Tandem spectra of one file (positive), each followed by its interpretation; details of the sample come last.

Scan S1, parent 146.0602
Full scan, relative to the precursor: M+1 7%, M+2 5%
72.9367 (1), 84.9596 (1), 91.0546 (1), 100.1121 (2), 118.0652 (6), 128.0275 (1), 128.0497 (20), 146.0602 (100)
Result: Ion formula C9H8NO+; adduct and structure open. Estimated probability 1.00. Retention 6.5 min. Collision energy 32.
Peak formulas, by exact mass: 91.0546 C7H7+ (C2HNO lost); 118.0652 C8H8N+ (CO lost); 128.0497 C9H6N+ (H2O lost); 146.0602 C9H8NO+ (precursor)

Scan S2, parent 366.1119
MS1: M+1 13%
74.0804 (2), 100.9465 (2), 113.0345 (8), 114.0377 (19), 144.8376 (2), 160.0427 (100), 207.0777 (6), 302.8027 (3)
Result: Likely formula C16H19N3O5S ([M+H]+, ion C16H20N3O5S+). Likely class: Peptidomimetics. Estimated probability 0.99. Retention 6.6 min. Collision energy 32.
Chance of each structure for C16H19N3O5S [M+H]+: amoxicillin diketopiperazine, CC1(C)SC(C2NC(=O)C(c3ccc(O)cc3)NC2=O)NC1C(=O)O, p=18%; not listed, p=82%
Peak formulas, by exact mass: 113.0345 C4H5N2O2+; 114.0377 C5H8NS+; 160.0427 C6H10NO2S+

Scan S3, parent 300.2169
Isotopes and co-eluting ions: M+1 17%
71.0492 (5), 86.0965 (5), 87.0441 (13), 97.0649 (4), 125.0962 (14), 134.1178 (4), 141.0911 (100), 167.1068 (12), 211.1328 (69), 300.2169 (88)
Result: Ion formula C16H30NO4+; adduct and structure open. Estimated probability 0.94. Retention 7.0 min. Collision energy 32.
Peak formulas, by exact mass: 71.0492 C4H7O+; 86.0965 C5H12N+; 87.0441 C4H7O2+; 125.0962 C8H13O+; 134.1178 C6H16NO2+; 141.0911 C8H13O2+; 167.1068 C10H15O2+; 211.1328 C12H19O3+ (C4H11NO lost); 300.2169 C16H30NO4+ (precursor)

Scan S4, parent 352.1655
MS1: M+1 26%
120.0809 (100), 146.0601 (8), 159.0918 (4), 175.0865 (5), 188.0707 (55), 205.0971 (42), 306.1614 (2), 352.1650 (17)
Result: [M+H]+ of H-phe-trp-oh (C20H21N3O3); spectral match. NC(Cc1ccccc1)C(=O)NC(Cc1c[nH]c2ccccc12)C(=O)O Regioisomers cannot be ruled out by MS2. (Organic acids and derivatives > Carboxylic acids and derivatives). Retention 7.4 min. Collision energy 32.
Peak formulas, by exact mass: 120.0809 C8H10N+ phenylalanine immonium; 146.0601 C9H8NO+; 159.0918 C10H11N2+ tryptophan immonium; 175.0865 C10H11N2O+; 188.0707 C11H10NO2+; 205.0971 C11H13N2O2+; 306.1614 C19H20N3O+ (CH2O2 lost); 352.1650 C20H22N3O3+ (precursor)

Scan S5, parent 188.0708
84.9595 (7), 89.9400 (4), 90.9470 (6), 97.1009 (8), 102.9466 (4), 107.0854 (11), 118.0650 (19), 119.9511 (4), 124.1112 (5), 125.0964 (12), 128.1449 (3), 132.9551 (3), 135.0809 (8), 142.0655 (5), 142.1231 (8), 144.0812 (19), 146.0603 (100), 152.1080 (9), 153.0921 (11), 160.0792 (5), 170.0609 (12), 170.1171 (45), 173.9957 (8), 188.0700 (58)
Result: Ion formula C11H10NO2+; adduct and structure open. Estimated probability 0.99. Retention 7.3 min. Collision energy 32.
Peak formulas, by exact mass: 118.0650 C8H8N+ (C3H2O2 lost); 142.0655 C10H8N+ (CH2O2 lost); 144.0812 C10H10N+ (CO2 lost); 146.0603 C9H8NO+ (C2H2O lost); 170.0609 C11H8NO+ (H2O lost); 188.0700 C11H10NO2+ (precursor)

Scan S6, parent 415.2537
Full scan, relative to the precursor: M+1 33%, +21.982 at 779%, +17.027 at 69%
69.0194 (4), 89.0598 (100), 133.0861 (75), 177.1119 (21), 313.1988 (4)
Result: C18H38O10, seen as [M+H]+; assigned to Nonaethylene glycol, OCCOCCOCCOCCOCCOCCOCCOCCOCCO. Likely class: Organooxygen compounds. Estimated probability 0.92. Retention 7.4 min. Collision energy 32.
Chance of each structure for C18H38O10 [M+H]+: Nonaethylene glycol, OCCOCCOCCOCCOCCOCCOCCOCCOCCO, p=92%; not listed, p=8%
Peak formulas, by exact mass: 89.0598 C4H9O2+; 133.0861 C6H13O3+; 177.1119 C8H17O4+

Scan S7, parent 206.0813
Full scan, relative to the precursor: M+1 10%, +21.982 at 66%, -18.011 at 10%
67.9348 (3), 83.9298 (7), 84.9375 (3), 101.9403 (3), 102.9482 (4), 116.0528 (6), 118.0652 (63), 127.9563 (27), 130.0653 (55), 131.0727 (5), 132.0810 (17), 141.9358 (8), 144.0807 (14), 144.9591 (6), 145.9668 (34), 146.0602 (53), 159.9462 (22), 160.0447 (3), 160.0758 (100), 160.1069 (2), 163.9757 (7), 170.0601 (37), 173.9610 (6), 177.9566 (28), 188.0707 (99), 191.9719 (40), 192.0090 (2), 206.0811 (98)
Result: Level 3: C11H11NO3 | [M+H]+ | Indolelactic acid or isomer | c1ccc2c(CC(O)C(=O)O)c[nH]c2c1. Compound class: Organoheterocyclic compounds / Indoles and derivatives. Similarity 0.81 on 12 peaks. Retention 7.2 min. Collision energy 32.
Peak formulas, by exact mass: 118.0652 C8H8N+ (C3H4O3 lost); 130.0653 C9H8N+ (C2H4O3 lost); 132.0810 C9H10N+ (C2H2O3 lost); 144.0807 C10H10N+ (CH2O3 lost); 146.0602 C9H8NO+ (C2H4O2 lost); 160.0758 C10H10NO+ (CH2O2 lost); 170.0601 C11H8NO+ (2 H2O lost); 188.0707 C11H10NO2+ (H2O lost); 206.0811 C11H12NO3+ (precursor)

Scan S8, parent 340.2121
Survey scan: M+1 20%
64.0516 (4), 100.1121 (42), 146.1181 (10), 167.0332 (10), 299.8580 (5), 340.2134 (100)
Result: Ion formula C18H30NO5+; adduct and structure open. Estimated probability 0.94. Retention 7.5 min. Collision energy 32.
Peak formulas, by exact mass: 100.1121 C6H14N+; 146.1181 C7H16NO2+; 167.0332 C8H7O4+; 340.2134 C18H30NO5+ (precursor)

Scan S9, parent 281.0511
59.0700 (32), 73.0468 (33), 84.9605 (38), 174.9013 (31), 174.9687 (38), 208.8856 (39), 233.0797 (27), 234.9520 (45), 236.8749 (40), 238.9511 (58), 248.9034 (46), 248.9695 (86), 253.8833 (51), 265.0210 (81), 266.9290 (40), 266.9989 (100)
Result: Unassigned. Retention 6.6 min. Collision energy 32.

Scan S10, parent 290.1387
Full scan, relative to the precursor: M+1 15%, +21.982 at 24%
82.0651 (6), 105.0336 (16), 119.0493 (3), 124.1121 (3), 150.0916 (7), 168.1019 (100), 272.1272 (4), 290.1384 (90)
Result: Neutral formula C16H19NO4 ([M+H]+); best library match Benzoylecgonine, SMILES CN1C2CCC1C(C(=O)O)C(OC(=O)c1ccccc1)C2. Belongs to Benzenoids > Benzene and substituted derivatives. Retention 6.5 min. Collision energy 32.
Peak formulas, by exact mass: 82.0651 C5H8N+; 105.0336 C7H5O+ benzoyl; 119.0493 C8H7O+; 124.1121 C8H14N+; 150.0916 C9H12NO+; 168.1019 C9H14NO2+; 290.1384 C16H20NO4+ (precursor)

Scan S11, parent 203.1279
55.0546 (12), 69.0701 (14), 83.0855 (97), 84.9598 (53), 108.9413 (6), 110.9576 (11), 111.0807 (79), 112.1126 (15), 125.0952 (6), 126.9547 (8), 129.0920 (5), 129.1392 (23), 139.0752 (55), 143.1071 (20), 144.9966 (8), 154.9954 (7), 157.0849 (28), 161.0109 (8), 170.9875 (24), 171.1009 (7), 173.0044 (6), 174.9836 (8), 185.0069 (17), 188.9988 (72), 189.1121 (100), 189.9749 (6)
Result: Likely formula C10H18O4 ([M+H]+, ion C10H19O4+). Estimated probability 0.97. Retention 7.7 min. Collision energy 32.
Peak formulas, by exact mass: 55.0546 C4H7+; 69.0701 C5H9+; 83.0855 C6H11+; 111.0807 C7H11O+ (C3H8O3 lost); 129.0920 C7H13O2+ (C3H6O2 lost); 139.0752 C8H11O2+ (C2H8O2 lost); 143.1071 C8H15O2+ (C2H4O2 lost); 171.1009 C9H15O3+ (CH4O lost); 189.1121 C9H17O4+ (CH2 lost)

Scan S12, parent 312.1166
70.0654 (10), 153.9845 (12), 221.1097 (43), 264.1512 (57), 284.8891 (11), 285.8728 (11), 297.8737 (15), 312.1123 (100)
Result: Unknown. Retention 7.5 min. Collision energy 32.

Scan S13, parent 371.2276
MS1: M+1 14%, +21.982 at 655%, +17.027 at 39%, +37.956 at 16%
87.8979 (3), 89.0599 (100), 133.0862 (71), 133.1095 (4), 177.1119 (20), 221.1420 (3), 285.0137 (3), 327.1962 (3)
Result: C16H34O9, seen as [M+H]+; assigned to Octaethylene glycol, OCCOCCOCCOCCOCCOCCOCCOCCO. Estimated probability 0.92. Retention 7.0 min. Collision energy 32.
Chance of each structure for C16H34O9 [M+H]+: Octaethylene glycol, OCCOCCOCCOCCOCCOCCOCCOCCO, p=92%; not listed, p=8%
Peak formulas, by exact mass: 89.0599 C4H9O2+; 133.0862 C6H13O3+; 177.1119 C8H17O4+

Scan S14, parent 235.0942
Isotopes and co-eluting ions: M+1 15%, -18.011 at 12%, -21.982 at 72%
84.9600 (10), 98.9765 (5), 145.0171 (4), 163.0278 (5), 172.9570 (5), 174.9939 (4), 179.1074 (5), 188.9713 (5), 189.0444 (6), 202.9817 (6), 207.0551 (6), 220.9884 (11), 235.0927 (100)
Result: Not annotated. Retention 7.3 min. Collision energy 32.

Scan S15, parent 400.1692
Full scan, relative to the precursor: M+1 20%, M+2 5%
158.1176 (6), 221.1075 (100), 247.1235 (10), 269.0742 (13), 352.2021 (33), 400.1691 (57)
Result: Level 2: Quetiapine Sulfoxide | C21H25N3O3S | [M+H]+ | [O-][S+]1c2ccccc2N=C(N2CCN(CCOCCO)CC2)c2ccccc21. Compound class: Organoheterocyclic compounds > Benzothiazepines. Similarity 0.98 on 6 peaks. Retention 7.5 min. Collision energy 32.
Peak formulas, by exact mass: 158.1176 C8H16NO2+; 221.1075 C15H13N2+; 247.1235 C17H15N2+; 269.0742 C15H13N2OS+; 352.2021 C21H26N3O2+ (OS lost); 400.1691 C21H26N3O3S+ (precursor)

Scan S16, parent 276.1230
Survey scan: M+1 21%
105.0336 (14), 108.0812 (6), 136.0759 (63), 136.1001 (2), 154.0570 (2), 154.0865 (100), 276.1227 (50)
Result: Likely formula C15H17NO4 ([M+H]+, ion C15H18NO4+). Estimated probability 0.98. Retention 6.8 min. Collision energy 32.
Chance of each structure for C15H17NO4 [M+H]+: 3-benzoyloxy-8-azabicyclo[3.2.1]octane-2-carboxylic acid, O=C(OC1CC2CCC(N2)C1C(=O)O)c1ccccc1, p=44%; not listed, p=56%
Peak formulas, by exact mass: 105.0336 C7H5O+; 108.0812 C7H10N+; 136.0759 C8H10NO+; 154.0865 C8H12NO2+; 276.1227 C15H18NO4+ (precursor)

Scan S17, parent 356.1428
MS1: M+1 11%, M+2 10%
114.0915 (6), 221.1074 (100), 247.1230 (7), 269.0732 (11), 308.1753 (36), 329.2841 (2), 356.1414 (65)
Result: Likely formula C19H21N3O2S ([M+H]+, ion C19H22N3O2S+). Likely class: Benzothiazepines. Estimated probability 0.98. Retention 7.3 min. Collision energy 32.
Chance of each structure for C19H21N3O2S [M+H]+: O=S1c2ccccc2N=C(N2CCN(CCO)CC2)c2ccccc21 (in silico), p=22%; not listed, p=78%
Peak formulas, by exact mass: 114.0915 C6H12NO+; 221.1074 C15H13N2+; 247.1230 C17H15N2+; 308.1753 C19H22N3O+ (OS lost); 356.1414 C19H22N3O2S+ (precursor)

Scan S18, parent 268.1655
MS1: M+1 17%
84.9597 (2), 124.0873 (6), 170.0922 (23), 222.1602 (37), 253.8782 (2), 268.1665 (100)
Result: Likely formula C13H21N3O3 ([M+H]+, ion C13H22N3O3+). Likely class: Carboxylic acids and derivatives. Estimated probability 0.76. Retention 7.6 min. Collision energy 32.
Chance of each structure for C13H21N3O3 [M+H]+: CCCCCC(=O)NC(Cc1cncn1C)C(=O)O (in silico), p=14%; not listed, p=86%
Peak formulas, by exact mass: 124.0873 C6H10N3+; 170.0922 C7H12N3O2+ (C6H10O lost); 222.1602 C12H20N3O+ (CH2O2 lost); 268.1665 C13H22N3O3+ (precursor)

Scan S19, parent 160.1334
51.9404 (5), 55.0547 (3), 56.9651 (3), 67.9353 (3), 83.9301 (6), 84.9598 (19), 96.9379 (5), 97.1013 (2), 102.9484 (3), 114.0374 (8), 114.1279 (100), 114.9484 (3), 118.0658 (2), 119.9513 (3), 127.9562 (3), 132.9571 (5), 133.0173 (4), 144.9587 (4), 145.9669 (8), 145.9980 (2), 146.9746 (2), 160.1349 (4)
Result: Ion formula C8H18NO2+; adduct and structure open. Likely class: Carboxylic acids and derivatives. Estimated probability 1.00. Retention 6.5 min. Collision energy 32.
Peak formulas, by exact mass: 114.1279 C7H16N+ (CH2O2 lost); 160.1349 C8H18NO2+ (precursor)

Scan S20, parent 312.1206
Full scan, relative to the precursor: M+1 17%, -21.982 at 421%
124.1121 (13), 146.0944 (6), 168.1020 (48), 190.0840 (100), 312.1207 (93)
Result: C16H19NO4, seen as [M+Na]+; assigned to Benzoylecgonine, CN1C2CCC1C(C(=O)O)C(OC(=O)c1ccccc1)C2. Likely class: Benzene and substituted derivatives. Estimated probability 0.93. Retention 6.5 min. Collision energy 32.
Chance of each structure for C16H19NO4 [M+Na]+: Benzoylecgonine, CN1C2CCC1C(C(=O)O)C(OC(=O)c1ccccc1)C2, p=93%; not listed, p=7%
Peak formulas, by exact mass: 124.1121 C8H14N+; 146.0944 C8H13NNa+; 168.1020 C9H14NO2+; 190.0840 C9H13NNaO2+; 312.1207 C16H19NNaO4+ (precursor)

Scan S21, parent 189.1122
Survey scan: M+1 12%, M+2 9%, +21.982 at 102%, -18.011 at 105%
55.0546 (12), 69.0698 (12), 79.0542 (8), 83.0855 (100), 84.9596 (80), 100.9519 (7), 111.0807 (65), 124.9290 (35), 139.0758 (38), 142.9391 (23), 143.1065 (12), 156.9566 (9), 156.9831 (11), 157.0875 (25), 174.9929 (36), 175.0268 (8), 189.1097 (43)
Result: Ion formula C9H17O4+; adduct and structure open. Possibly formed in the source. Estimated probability 1.00. Retention 7.7 min. Collision energy 32.
Peak formulas, by exact mass: 55.0546 C4H7+; 69.0698 C5H9+; 79.0542 C6H7+; 83.0855 C6H11+; 111.0807 C7H11O+ (C2H6O3 lost); 139.0758 C8H11O2+ (CH6O2 lost); 143.1065 C8H15O2+ (CH2O2 lost)

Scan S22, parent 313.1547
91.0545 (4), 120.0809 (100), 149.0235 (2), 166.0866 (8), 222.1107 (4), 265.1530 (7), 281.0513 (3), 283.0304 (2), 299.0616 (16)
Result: Phe-Phe, NC(Cc1ccccc1)C(=O)NC(Cc1ccccc1)C(=O)O or a close isomer (C18H20N2O3, [M+H]+). Likely class: Carboxylic acids and derivatives. Estimated probability 0.92. Retention 7.5 min. Collision energy 32.
Chance of each structure for C18H20N2O3 [M+H]+: Phe-Phe, NC(Cc1ccccc1)C(=O)NC(Cc1ccccc1)C(=O)O, p=92%; not listed, p=8%
Peak formulas, by exact mass: 120.0809 C8H10N+; 166.0866 C9H12NO2+

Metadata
Organism or sample type: Homo sapiens
Instrument: Thermo Q Exactive HF-X Orbitrap
Run type: standard
Material: NIST SRM 1950 blood plasma
Sample: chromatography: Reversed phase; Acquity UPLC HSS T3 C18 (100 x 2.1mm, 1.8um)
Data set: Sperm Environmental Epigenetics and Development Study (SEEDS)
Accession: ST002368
